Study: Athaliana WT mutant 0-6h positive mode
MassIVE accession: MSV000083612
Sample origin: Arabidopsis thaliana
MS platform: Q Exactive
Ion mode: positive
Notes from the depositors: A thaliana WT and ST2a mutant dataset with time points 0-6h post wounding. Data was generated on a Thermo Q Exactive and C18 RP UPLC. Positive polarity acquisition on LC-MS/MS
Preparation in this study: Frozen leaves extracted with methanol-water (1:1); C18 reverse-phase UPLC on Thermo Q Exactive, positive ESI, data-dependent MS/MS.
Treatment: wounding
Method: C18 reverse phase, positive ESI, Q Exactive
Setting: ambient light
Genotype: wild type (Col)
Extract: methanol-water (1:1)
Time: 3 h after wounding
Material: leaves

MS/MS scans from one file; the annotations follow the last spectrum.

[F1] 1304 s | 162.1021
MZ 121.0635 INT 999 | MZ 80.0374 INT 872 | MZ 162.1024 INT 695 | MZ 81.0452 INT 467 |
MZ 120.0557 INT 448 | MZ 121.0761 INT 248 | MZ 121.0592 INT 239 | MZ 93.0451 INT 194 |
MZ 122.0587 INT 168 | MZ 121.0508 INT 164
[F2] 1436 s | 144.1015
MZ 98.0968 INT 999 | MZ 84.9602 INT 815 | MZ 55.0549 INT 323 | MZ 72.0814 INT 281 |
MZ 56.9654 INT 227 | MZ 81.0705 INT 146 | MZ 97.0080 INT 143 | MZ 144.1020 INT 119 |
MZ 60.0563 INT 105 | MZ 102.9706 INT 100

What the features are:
F1 (162.1021): The ion is C9H12N3+.
F2 (144.1015): The ion is C7H14NO2+. Likely class: Carboxylic acids and derivatives.
